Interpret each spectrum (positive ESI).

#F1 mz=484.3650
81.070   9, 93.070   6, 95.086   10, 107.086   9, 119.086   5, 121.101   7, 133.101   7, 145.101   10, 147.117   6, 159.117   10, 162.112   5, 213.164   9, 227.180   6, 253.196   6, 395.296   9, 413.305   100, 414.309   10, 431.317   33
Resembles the [M+NH4]+ spectrum of trihydroxycholestanoic acid (CC(CCCC(C)C1CCC2C3C(O)CC4CC(O)CCC4(C)C3CC(O)C12C)C(=O)O, m/z 468.3684); the precursor differs by +O. Ion C27H50NO6+, neutral C27H46O6. Most simply an extra oxygen (hydroxylated or oxidized form), position undetermined. The formula is firmer than the structure. Elutes at 262 s.
Assigned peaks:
  m/z 81.070 C6H9+
  m/z 93.070 C7H9+
  m/z 95.086 C7H11+
  m/z 107.086 C8H11+
  m/z 119.086 C9H11+
  m/z 145.101 C11H13+
  m/z 147.117 C11H15+
  m/z 159.117 C12H15+
  m/z 213.164 C16H21+
  m/z 227.180 C17H23+
  m/z 253.196 C19H25+
  m/z 395.296 C27H39O2+ (H11NO4 lost)
  m/z 413.305 C27H41O3+ (H9NO3 lost)
  m/z 431.317 C27H43O4+ (2 H2O + NH3 lost)

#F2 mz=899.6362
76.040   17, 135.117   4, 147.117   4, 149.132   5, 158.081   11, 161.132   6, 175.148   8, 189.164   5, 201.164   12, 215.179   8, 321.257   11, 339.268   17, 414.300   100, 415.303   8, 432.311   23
The ion is C52H87N2O10+. Likely class: Steroids and steroid derivatives. Elutes at 262 s.
Assigned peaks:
  m/z 76.040 C2H6NO2+
  m/z 147.117 C11H15+
  m/z 149.132 C11H17+
  m/z 158.081 C7H12NO3+
  m/z 161.132 C12H17+
  m/z 175.148 C13H19+
  m/z 189.164 C14H21+
  m/z 201.164 C15H21+
  m/z 215.179 C16H23+
  m/z 321.257 C24H33+
  m/z 339.268 C24H35O+
  m/z 414.300 C26H40NO3+
  m/z 432.311 C26H42NO4+
Ranked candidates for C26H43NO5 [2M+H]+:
  glycodeoxycholic acid, CC(CCC(=O)NCC(=O)O)C1CCC2C3CCC4CC(O)CCC4(C)C3CC(O)C12C 0.30
  Glycoursodeoxycholic acid, CC(CCC(=O)NCC(=O)O)C1CCC2C3C(O)CC4CC(O)CCC4(C)C3CCC12C 0.29
  Glycohyodeoxycholic acid, CC(CCC(=O)NCC(=O)O)C1CCC2C3CC(O)C4CC(O)CCC4(C)C3CCC12C 0.04
  something else 0.37

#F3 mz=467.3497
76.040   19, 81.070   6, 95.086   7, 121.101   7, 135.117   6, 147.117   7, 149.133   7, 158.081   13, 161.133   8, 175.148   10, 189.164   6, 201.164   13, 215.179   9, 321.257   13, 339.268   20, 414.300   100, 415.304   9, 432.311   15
[M+NH4]+ of C26H43NO5. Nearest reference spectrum Glycoursodeoxycholic acid, CC(CCC(=O)NCC(=O)O)C1CCC2C3C(O)CC4CC(O)CCC4(C)C3CCC12C; the fit is partial, so an isomer is as likely. Class: Lipids and lipid-like molecules > Steroids and steroid derivatives. Elutes at 262 s.
Assigned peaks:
  m/z 76.040 C2H6NO2+
  m/z 81.070 C6H9+
  m/z 147.117 C11H15+
  m/z 149.133 C11H17+
  m/z 158.081 C7H12NO3+
  m/z 161.133 C12H17+
  m/z 175.148 C13H19+
  m/z 189.164 C14H21+
  m/z 201.164 C15H21+
  m/z 215.179 C16H23+
  m/z 321.257 C24H33+
  m/z 339.268 C24H35O+
  m/z 414.300 C26H40NO3+ (2 H2O + NH3 lost)
  m/z 432.311 C26H42NO4+ (H2O + NH3 lost)

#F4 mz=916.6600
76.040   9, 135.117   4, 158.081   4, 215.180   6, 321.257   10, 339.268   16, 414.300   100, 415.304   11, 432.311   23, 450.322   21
[2M+NH4]+ of C26H43NO5: Glycoursodeoxycholic acid, CC(CCC(=O)NCC(=O)O)C1CCC2C3C(O)CC4CC(O)CCC4(C)C3CCC12C, or an isomer much like it. Likely class: Steroids and steroid derivatives. Another ion of the same compound would help confirm this. Elutes at 268 s.
Assigned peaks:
  m/z 76.040 C2H6NO2+
  m/z 158.081 C7H12NO3+
  m/z 215.180 C16H23+
  m/z 321.257 C24H33+
  m/z 339.268 C24H35O+
  m/z 414.300 C26H40NO3+
  m/z 432.311 C26H42NO4+
  m/z 450.322 C26H44NO5+

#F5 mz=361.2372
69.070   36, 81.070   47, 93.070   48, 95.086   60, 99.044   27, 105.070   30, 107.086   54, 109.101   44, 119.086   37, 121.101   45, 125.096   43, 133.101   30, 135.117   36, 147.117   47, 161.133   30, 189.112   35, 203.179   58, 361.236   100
C22H33O4+; most likely C22H32O4 as [M+H]+. No structure assigned. Elutes at 268 s.
Assigned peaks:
  m/z 69.070 C5H9+
  m/z 81.070 C6H9+
  m/z 93.070 C7H9+
  m/z 95.086 C7H11+
  m/z 99.044 C5H7O2+
  m/z 105.070 C8H9+
  m/z 107.086 C8H11+
  m/z 109.101 C8H13+
  m/z 119.086 C9H11+
  m/z 125.096 C8H13O+
  m/z 147.117 C11H15+
  m/z 161.133 C12H17+
  m/z 189.112 C9H17O4+
  m/z 203.179 C15H23+
  m/z 361.236 C22H33O4+ precursor

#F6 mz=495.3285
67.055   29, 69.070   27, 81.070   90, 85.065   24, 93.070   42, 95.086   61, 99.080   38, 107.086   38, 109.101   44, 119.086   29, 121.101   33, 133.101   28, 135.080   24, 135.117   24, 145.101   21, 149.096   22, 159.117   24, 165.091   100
Level 3: related to the [M+H]+ ion of carbenoxolone, CC1(C(=O)O)CCC2(C)CCC3(C)C(=CC(=O)C4C5(C)CCC(OC(=O)CCC(=O)O)C(C)(C)C5CCC43C)C2C1, with -C6H4 (-76.0313 Da). Ion C28H47O7+, neutral C28H46O7. Treat the relationship as a lead only. Elutes at 269 s.
Assigned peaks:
  m/z 67.055 C5H7+
  m/z 69.070 C5H9+
  m/z 81.070 C6H9+
  m/z 85.065 C5H9O+
  m/z 93.070 C7H9+
  m/z 95.086 C7H11+
  m/z 99.080 C6H11O+
  m/z 107.086 C8H11+
  m/z 109.101 C8H13+
  m/z 119.086 C9H11+
  m/z 135.080 C9H11O+
  m/z 145.101 C11H13+
  m/z 149.096 C10H13O+
  m/z 159.117 C12H15+

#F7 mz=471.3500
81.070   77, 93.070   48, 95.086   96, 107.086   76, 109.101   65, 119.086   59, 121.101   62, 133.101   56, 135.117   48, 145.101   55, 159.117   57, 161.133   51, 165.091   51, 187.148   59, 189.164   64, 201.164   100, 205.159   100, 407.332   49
The ion is C30H47O4+. Likely class: Prenol lipids. Elutes at 270 s.
Assigned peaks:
  m/z 81.070 C6H9+
  m/z 93.070 C7H9+
  m/z 95.086 C7H11+
  m/z 107.086 C8H11+
  m/z 109.101 C8H13+
  m/z 119.086 C9H11+
  m/z 145.101 C11H13+
  m/z 159.117 C12H15+
  m/z 161.133 C12H17+
  m/z 165.091 C10H13O2+
  m/z 187.148 C14H19+
  m/z 189.164 C14H21+
  m/z 201.164 C15H21+
  m/z 205.159 C14H21O+
  m/z 407.332 C29H43O+ (CH2O2 + H2O lost)

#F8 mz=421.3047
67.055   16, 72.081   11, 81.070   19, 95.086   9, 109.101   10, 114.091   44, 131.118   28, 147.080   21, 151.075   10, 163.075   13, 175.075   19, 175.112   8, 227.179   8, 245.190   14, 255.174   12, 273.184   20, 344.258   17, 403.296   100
C24H41N2O4+; most likely C24H40N2O4 as [M+H]+. No structure assigned. Elutes at 273 s.
Assigned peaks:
  m/z 67.055 C5H7+
  m/z 72.081 C4H10N+
  m/z 81.070 C6H9+
  m/z 95.086 C7H11+
  m/z 109.101 C8H13+
  m/z 114.091 C6H12NO+
  m/z 131.118 C6H15N2O+
  m/z 147.080 C10H11O+
  m/z 151.075 C9H11O2+
  m/z 163.075 C10H11O2+
  m/z 175.075 C11H11O2+
  m/z 175.112 C12H15O+
  m/z 227.179 C17H23+
  m/z 245.190 C17H25O+
  m/z 273.184 C18H25O2+
  m/z 344.258 C22H34NO2+ (C2H7NO2 lost)
  m/z 403.296 C24H39N2O3+ (H2O lost)

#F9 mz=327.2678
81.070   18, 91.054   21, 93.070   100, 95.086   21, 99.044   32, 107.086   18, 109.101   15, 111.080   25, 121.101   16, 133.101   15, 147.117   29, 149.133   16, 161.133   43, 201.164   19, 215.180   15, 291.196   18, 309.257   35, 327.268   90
Best ion formula, uncertain: C23H35O+. Elutes at 274 s.
Assigned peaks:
  m/z 81.070 C6H9+
  m/z 91.054 C7H7+
  m/z 93.070 C7H9+
  m/z 95.086 C7H11+
  m/z 107.086 C8H11+
  m/z 109.101 C8H13+
  m/z 111.080 C7H11O+
  m/z 147.117 C11H15+
  m/z 149.133 C11H17+
  m/z 161.133 C12H17+
  m/z 201.164 C15H21+
  m/z 215.180 C16H23+
  m/z 309.257 C23H33+ (H2O lost)
  m/z 327.268 C23H35O+ precursor

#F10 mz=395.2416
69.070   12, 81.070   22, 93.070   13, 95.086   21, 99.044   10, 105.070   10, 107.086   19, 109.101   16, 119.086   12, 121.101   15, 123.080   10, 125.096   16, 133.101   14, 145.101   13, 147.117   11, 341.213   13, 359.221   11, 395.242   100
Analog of 5-[5-(acetyloxymethyl)-1,2,4a-trimethyl-7-oxo-3,4,8,8a-tetrahydro-2H-naphthalen-1-yl]-3-methylpentanoic acid (CC(=O)OCC1=CC(=O)CC2C1(C)CCC(C)C2(C)CCC(C)CC(=O)O); mass difference +15.9949, +O. So [M+H]+ of C22H34O6. Treat the relationship as a lead only. Elutes at 277 s.
Assigned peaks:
  m/z 69.070 C5H9+
  m/z 81.070 C6H9+
  m/z 93.070 C7H9+
  m/z 95.086 C7H11+
  m/z 99.044 C5H7O2+
  m/z 105.070 C8H9+
  m/z 107.086 C8H11+
  m/z 109.101 C8H13+
  m/z 119.086 C9H11+
  m/z 123.080 C8H11O+
  m/z 125.096 C8H13O+
  m/z 145.101 C11H13+
  m/z 147.117 C11H15+
  m/z 395.242 C22H35O6+ precursor

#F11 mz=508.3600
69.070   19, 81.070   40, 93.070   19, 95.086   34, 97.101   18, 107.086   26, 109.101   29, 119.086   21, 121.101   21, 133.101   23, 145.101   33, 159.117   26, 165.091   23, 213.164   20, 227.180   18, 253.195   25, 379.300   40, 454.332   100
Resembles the [M+H]+ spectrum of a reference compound (CC(CCCNCC(=O)O)C1CCC2C3C(O)CC4CC(O)CCC4(C)C3CC(O)C12C, m/z 452.3370); the precursor differs by +C3H4O. Likely C29H49NO6, observed as [M+H]+. Treat the relationship as a lead only. Elutes at 278 s.
Assigned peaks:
  m/z 69.070 C5H9+
  m/z 81.070 C6H9+
  m/z 93.070 C7H9+
  m/z 95.086 C7H11+
  m/z 107.086 C8H11+
  m/z 109.101 C8H13+
  m/z 119.086 C9H11+
  m/z 145.101 C11H13+
  m/z 159.117 C12H15+
  m/z 213.164 C16H21+
  m/z 227.180 C17H23+
  m/z 253.195 C19H25+
  m/z 379.300 C27H39O+
  m/z 454.332 C29H44NO3+ (3 H2O lost)

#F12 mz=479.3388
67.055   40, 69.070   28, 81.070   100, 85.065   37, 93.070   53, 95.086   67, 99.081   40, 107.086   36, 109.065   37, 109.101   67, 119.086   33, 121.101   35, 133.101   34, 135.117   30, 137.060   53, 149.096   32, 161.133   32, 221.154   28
C28H47O6+; most likely C28H46O6 as [M+H]+. No structure assigned. Elutes at 278 s.
Assigned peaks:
  m/z 67.055 C5H7+
  m/z 69.070 C5H9+
  m/z 81.070 C6H9+
  m/z 85.065 C5H9O+
  m/z 93.070 C7H9+
  m/z 95.086 C7H11+
  m/z 99.081 C6H11O+
  m/z 107.086 C8H11+
  m/z 109.065 C7H9O+
  m/z 109.101 C8H13+
  m/z 119.086 C9H11+
  m/z 137.060 C8H9O2+
  m/z 149.096 C10H13O+
  m/z 161.133 C12H17+
  m/z 221.154 C14H21O2+

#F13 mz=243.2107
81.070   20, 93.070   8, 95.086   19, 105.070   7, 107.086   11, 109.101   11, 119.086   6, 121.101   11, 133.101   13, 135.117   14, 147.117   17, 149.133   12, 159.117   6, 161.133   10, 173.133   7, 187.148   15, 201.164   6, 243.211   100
The ion is C18H27+. Elutes at 279 s.
Assigned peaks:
  m/z 81.070 C6H9+
  m/z 93.070 C7H9+
  m/z 95.086 C7H11+
  m/z 105.070 C8H9+
  m/z 107.086 C8H11+
  m/z 109.101 C8H13+
  m/z 119.086 C9H11+
  m/z 147.117 C11H15+ (C7H12 lost)
  m/z 149.133 C11H17+ (C7H10 lost)
  m/z 159.117 C12H15+ (C6H12 lost)
  m/z 161.133 C12H17+ (C6H10 lost)
  m/z 173.133 C13H17+ (C5H10 lost)
  m/z 187.148 C14H19+ (C4H8 lost)
  m/z 201.164 C15H21+ (C3H6 lost)
  m/z 243.211 C18H27+ precursor

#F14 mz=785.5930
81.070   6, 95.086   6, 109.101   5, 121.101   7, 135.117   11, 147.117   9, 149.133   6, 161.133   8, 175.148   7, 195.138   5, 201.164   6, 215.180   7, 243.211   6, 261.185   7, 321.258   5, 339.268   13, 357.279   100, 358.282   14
The ion is C48H81O8+. Likely class: Steroids and steroid derivatives. Elutes at 279 s.
Assigned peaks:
  m/z 81.070 C6H9+
  m/z 95.086 C7H11+
  m/z 109.101 C8H13+
  m/z 147.117 C11H15+
  m/z 149.133 C11H17+
  m/z 161.133 C12H17+
  m/z 175.148 C13H19+
  m/z 195.138 C12H19O2+
  m/z 201.164 C15H21+
  m/z 215.180 C16H23+
  m/z 243.211 C18H27+
  m/z 261.185 C17H25O2+
  m/z 321.258 C24H33+
  m/z 339.268 C24H35O+
  m/z 357.279 C24H37O2+
Ranked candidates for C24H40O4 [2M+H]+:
  Deoxycholic acid, CC(CCC(=O)O)C1CCC2C3CCC4CC(O)CCC4(C)C3CC(O)C12C 0.30
  ChenoDeoxyCholic acid, CC(CCC(=O)O)C1CCC2C3C(O)CC4CC(O)CCC4(C)C3CCC12C 0.14
  Hyodeoxycholic acid, CC(CCC(=O)O)C1CCC2C3CC(O)C4CC(O)CCC4(C)C3CCC12C 0.07
  1beta,3alpha-Dihydroxy-5beta-cholan-24-oic Acid, CC(CCC(=O)O)C1CCC2C3CCC4CC(O)CC(O)C4(C)C3CCC12C 0.04
  CC(CCC(=O)O)C1CCC2C3CCC4CC(O)CCC4(C)C3C(O)CC12C 0.04
  something else 0.41

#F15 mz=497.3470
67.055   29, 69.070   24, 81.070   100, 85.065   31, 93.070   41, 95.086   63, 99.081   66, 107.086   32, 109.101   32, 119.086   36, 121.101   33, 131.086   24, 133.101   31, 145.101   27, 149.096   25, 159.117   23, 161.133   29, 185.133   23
Best ion formula, uncertain: C28H49O7+. Another ion of the same compound would help confirm this. Elutes at 280 s.
Assigned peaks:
  m/z 67.055 C5H7+
  m/z 69.070 C5H9+
  m/z 81.070 C6H9+
  m/z 85.065 C5H9O+
  m/z 93.070 C7H9+
  m/z 95.086 C7H11+
  m/z 99.081 C6H11O+
  m/z 107.086 C8H11+
  m/z 109.101 C8H13+
  m/z 119.086 C9H11+
  m/z 131.086 C10H11+
  m/z 145.101 C11H13+
  m/z 149.096 C10H13O+
  m/z 159.117 C12H15+
  m/z 161.133 C12H17+
  m/z 185.133 C14H17+

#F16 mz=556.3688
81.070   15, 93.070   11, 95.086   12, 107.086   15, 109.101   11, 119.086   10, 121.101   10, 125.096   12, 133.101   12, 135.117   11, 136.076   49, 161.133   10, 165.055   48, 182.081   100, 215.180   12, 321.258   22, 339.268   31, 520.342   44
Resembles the [M+H]+ spectrum of (((7a,12b)-7,12-dihydroxy-24-oxocholan-24-yl)amino)ethanesulfonic acid (CC(CCC(=O)NCCS(=O)(=O)O)C1CCC2C3C(O)CC4CCCCC4(C)C3CC(O)C12C, m/z 500.3040); the precursor differs by +C4H8. That gives C30H53NO6S ([M+H]+). Treat the relationship as a lead only. Elutes at 281 s.
Assigned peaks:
  m/z 81.070 C6H9+
  m/z 93.070 C7H9+
  m/z 95.086 C7H11+
  m/z 107.086 C8H11+
  m/z 109.101 C8H13+
  m/z 119.086 C9H11+
  m/z 161.133 C12H17+
  m/z 182.081 C9H12NO3+
  m/z 215.180 C16H23+

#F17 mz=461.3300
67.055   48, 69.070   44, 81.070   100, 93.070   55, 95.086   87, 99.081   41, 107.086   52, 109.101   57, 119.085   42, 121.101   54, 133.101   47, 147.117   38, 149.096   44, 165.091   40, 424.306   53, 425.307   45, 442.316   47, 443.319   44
The ion is C28H45O5+. Elutes at 282 s.
Assigned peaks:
  m/z 67.055 C5H7+
  m/z 69.070 C5H9+
  m/z 81.070 C6H9+
  m/z 93.070 C7H9+
  m/z 95.086 C7H11+
  m/z 99.081 C6H11O+
  m/z 107.086 C8H11+
  m/z 109.101 C8H13+
  m/z 119.085 C9H11+
  m/z 147.117 C11H15+
  m/z 149.096 C10H13O+
  m/z 165.091 C10H13O2+
  m/z 425.307 C28H41O3+ (2 H2O lost)

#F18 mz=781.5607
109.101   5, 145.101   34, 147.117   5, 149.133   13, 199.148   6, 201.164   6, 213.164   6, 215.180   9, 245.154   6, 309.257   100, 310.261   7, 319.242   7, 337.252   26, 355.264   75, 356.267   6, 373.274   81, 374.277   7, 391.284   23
The ion is C48H77O8+. Likely class: Steroids and steroid derivatives. Elutes at 284 s.
Assigned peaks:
  m/z 109.101 C8H13+
  m/z 145.101 C11H13+
  m/z 147.117 C11H15+
  m/z 149.133 C11H17+
  m/z 199.148 C15H19+
  m/z 201.164 C15H21+
  m/z 213.164 C16H21+
  m/z 215.180 C16H23+
  m/z 245.154 C16H21O2+
  m/z 309.257 C23H33+
  m/z 319.242 C24H31+
  m/z 337.252 C24H33O+
  m/z 355.264 C24H35O2+
  m/z 373.274 C24H37O3+
  m/z 391.284 C24H39O4+

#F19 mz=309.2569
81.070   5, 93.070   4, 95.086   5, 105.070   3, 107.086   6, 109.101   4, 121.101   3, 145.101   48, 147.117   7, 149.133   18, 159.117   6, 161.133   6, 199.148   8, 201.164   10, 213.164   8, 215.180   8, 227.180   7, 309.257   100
The ion is C23H33+. May be an in-source fragment. Elutes at 284 s.
Assigned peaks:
  m/z 81.070 C6H9+
  m/z 93.070 C7H9+
  m/z 95.086 C7H11+
  m/z 105.070 C8H9+
  m/z 107.086 C8H11+
  m/z 109.101 C8H13+
  m/z 145.101 C11H13+
  m/z 147.117 C11H15+
  m/z 149.133 C11H17+
  m/z 159.117 C12H15+
  m/z 161.133 C12H17+
  m/z 199.148 C15H19+
  m/z 201.164 C15H21+
  m/z 213.164 C16H21+ (C7H12 lost)
  m/z 215.180 C16H23+ (C7H10 lost)
  m/z 227.180 C17H23+ (C6H10 lost)
  m/z 309.257 C23H33+ precursor

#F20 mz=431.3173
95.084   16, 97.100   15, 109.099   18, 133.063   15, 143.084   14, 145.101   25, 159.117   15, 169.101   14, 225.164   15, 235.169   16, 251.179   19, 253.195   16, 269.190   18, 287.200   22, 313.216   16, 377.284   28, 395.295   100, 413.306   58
The ion is C27H43O4+. Likely class: Steroids and steroid derivatives. Elutes at 287 s.
Assigned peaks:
  m/z 145.101 C11H13+
  m/z 159.117 C12H15+
  m/z 169.101 C13H13+
  m/z 225.164 C17H21+
  m/z 235.169 C15H23O2+
  m/z 253.195 C19H25+
  m/z 269.190 C19H25O+
  m/z 287.200 C19H27O2+
  m/z 313.216 C21H29O2+
  m/z 377.284 C27H37O+ (3 H2O lost)
  m/z 395.295 C27H39O2+ (2 H2O lost)
  m/z 413.306 C27H41O3+ (H2O lost)

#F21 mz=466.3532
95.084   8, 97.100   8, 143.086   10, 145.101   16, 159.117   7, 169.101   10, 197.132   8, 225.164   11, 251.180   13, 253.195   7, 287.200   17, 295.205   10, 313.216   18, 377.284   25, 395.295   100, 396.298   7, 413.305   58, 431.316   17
The ion is C27H48NO5+. Likely class: Steroids and steroid derivatives. Elutes at 287 s.
Assigned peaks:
  m/z 143.086 C11H11+
  m/z 145.101 C11H13+
  m/z 159.117 C12H15+
  m/z 169.101 C13H13+
  m/z 197.132 C15H17+
  m/z 225.164 C17H21+
  m/z 251.180 C19H23+
  m/z 253.195 C19H25+
  m/z 377.284 C27H37O+ (H11NO4 lost)
  m/z 395.295 C27H39O2+ (H9NO3 lost)
  m/z 413.305 C27H41O3+ (2 H2O + NH3 lost)
  m/z 431.316 C27H43O4+ (H2O + NH3 lost)

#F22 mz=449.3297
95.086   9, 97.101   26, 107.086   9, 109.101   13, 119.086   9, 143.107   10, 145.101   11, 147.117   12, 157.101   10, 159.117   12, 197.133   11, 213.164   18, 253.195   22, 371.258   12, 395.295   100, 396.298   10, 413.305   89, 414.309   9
The ion is C27H45O5+. Likely class: Steroids and steroid derivatives. Elutes at 288 s.
Assigned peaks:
  m/z 95.086 C7H11+
  m/z 97.101 C7H13+
  m/z 107.086 C8H11+
  m/z 109.101 C8H13+
  m/z 119.086 C9H11+
  m/z 143.107 C8H15O2+
  m/z 145.101 C11H13+
  m/z 147.117 C11H15+
  m/z 157.101 C12H13+
  m/z 159.117 C12H15+
  m/z 197.133 C15H17+
  m/z 213.164 C16H21+
  m/z 371.258 C24H35O3+ (C3H10O2 lost)
  m/z 395.295 C27H39O2+ (3 H2O lost)
  m/z 413.305 C27H41O3+ (2 H2O lost)

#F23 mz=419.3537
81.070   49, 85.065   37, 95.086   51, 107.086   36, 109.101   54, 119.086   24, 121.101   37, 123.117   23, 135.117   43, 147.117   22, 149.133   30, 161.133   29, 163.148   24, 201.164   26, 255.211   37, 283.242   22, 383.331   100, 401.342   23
The ion is C27H47O3+. Likely class: Steroids and steroid derivatives. Elutes at 291 s.
Assigned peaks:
  m/z 81.070 C6H9+
  m/z 85.065 C5H9O+
  m/z 95.086 C7H11+
  m/z 107.086 C8H11+
  m/z 109.101 C8H13+
  m/z 119.086 C9H11+
  m/z 123.117 C9H15+
  m/z 147.117 C11H15+
  m/z 149.133 C11H17+
  m/z 161.133 C12H17+
  m/z 163.148 C12H19+
  m/z 201.164 C15H21+
  m/z 383.331 C27H43O+ (2 H2O lost)
  m/z 401.342 C27H45O2+ (H2O lost)

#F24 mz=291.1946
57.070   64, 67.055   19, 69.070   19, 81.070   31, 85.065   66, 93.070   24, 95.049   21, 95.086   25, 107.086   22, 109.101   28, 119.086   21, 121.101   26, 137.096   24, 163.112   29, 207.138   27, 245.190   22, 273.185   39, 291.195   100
Level 3: related to FA 18:4, with +O -H2 (+13.9793 Da). Likely C18H26O3, observed as [M+H]+. The scaffold is a hypothesis. Elutes at 292 s.
Assigned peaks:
  m/z 57.070 C4H9+
  m/z 67.055 C5H7+
  m/z 69.070 C5H9+
  m/z 81.070 C6H9+
  m/z 85.065 C5H9O+
  m/z 93.070 C7H9+
  m/z 95.049 C6H7O+
  m/z 95.086 C7H11+
  m/z 107.086 C8H11+
  m/z 109.101 C8H13+
  m/z 119.086 C9H11+
  m/z 137.096 C9H13O+
  m/z 163.112 C11H15O+
  m/z 207.138 C13H19O2+ (C5H8O lost)
  m/z 273.185 C18H25O2+ (H2O lost)
  m/z 291.195 C18H27O3+ precursor

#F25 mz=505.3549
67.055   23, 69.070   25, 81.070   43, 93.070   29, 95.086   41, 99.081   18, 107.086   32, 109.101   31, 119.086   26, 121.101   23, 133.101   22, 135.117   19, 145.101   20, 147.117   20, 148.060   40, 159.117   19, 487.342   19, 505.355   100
The ion is C30H49O6+. Elutes at 293 s.
Assigned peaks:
  m/z 67.055 C5H7+
  m/z 69.070 C5H9+
  m/z 81.070 C6H9+
  m/z 93.070 C7H9+
  m/z 95.086 C7H11+
  m/z 99.081 C6H11O+
  m/z 107.086 C8H11+
  m/z 109.101 C8H13+
  m/z 119.086 C9H11+
  m/z 145.101 C11H13+
  m/z 147.117 C11H15+
  m/z 159.117 C12H15+
  m/z 487.342 C30H47O5+ (H2O lost)
  m/z 505.355 C30H49O6+ precursor

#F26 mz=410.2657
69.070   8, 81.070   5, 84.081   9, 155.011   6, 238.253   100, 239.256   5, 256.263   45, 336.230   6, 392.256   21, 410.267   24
Lipid LPE O-14:1 (C19H40NO6P, [M+H]+); chains and positions are not fixed. Elutes at 294 s.
Assigned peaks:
  m/z 69.070 C5H9+
  m/z 81.070 C6H9+
  m/z 84.081 C5H10N+
  m/z 155.011 C3H8O5P+
  m/z 238.253 C16H32N+
  m/z 256.263 C16H34NO+
  m/z 336.230 C16H35NO4P+ (C3H6O2 lost)
  m/z 392.256 C19H39NO5P+ (H2O lost)
  m/z 410.267 C19H41NO6P+ precursor

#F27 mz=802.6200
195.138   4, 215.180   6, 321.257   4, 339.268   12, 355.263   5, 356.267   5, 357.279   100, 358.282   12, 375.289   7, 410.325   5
The ion is C48H84NO8+. Another ion of the same compound would help confirm this. Elutes at 298 s.
Assigned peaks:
  m/z 195.138 C12H19O2+
  m/z 215.180 C16H23+
  m/z 321.257 C24H33+
  m/z 339.268 C24H35O+
  m/z 355.263 C24H35O2+
  m/z 357.279 C24H37O2+
  m/z 375.289 C24H39O3+
  m/z 410.325 C24H44NO4+

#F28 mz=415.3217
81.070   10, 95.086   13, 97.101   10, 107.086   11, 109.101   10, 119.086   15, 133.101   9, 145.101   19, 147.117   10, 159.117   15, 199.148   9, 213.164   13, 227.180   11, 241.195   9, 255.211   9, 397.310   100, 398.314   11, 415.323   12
The ion is C27H43O3+. Likely class: Steroids and steroid derivatives. Elutes at 300 s.
Assigned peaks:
  m/z 81.070 C6H9+
  m/z 95.086 C7H11+
  m/z 97.101 C7H13+
  m/z 107.086 C8H11+
  m/z 109.101 C8H13+
  m/z 119.086 C9H11+
  m/z 145.101 C11H13+
  m/z 147.117 C11H15+
  m/z 159.117 C12H15+
  m/z 199.148 C15H19+
  m/z 213.164 C16H21+
  m/z 227.180 C17H23+
  m/z 241.195 C18H25+
  m/z 255.211 C19H27+
  m/z 397.310 C27H41O2+ (H2O lost)
  m/z 415.323 C27H43O3+ precursor

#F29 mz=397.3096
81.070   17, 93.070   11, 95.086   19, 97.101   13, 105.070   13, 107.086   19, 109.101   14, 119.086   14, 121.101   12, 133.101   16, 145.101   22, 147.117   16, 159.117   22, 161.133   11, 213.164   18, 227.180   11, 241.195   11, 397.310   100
The ion is C27H41O2+. Likely class: Steroids and steroid derivatives. Possibly an in-source product of F28. Elutes at 300 s.
Assigned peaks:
  m/z 81.070 C6H9+
  m/z 93.070 C7H9+
  m/z 95.086 C7H11+
  m/z 97.101 C7H13+
  m/z 105.070 C8H9+
  m/z 107.086 C8H11+
  m/z 109.101 C8H13+
  m/z 119.086 C9H11+
  m/z 145.101 C11H13+
  m/z 147.117 C11H15+
  m/z 159.117 C12H15+
  m/z 161.133 C12H17+
  m/z 213.164 C16H21+
  m/z 227.180 C17H23+
  m/z 241.195 C18H25+
  m/z 397.310 C27H41O2+ precursor

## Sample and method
Sample origin: Homo sapiens
Mass spectrometer: Q Exactive
Sample metadata: extract: ethanol-water (9:1); material: feces; method: C18 positive ESI, Q Exactive; clinical group: healthy
Study: Amerindians UrbanizationGradient
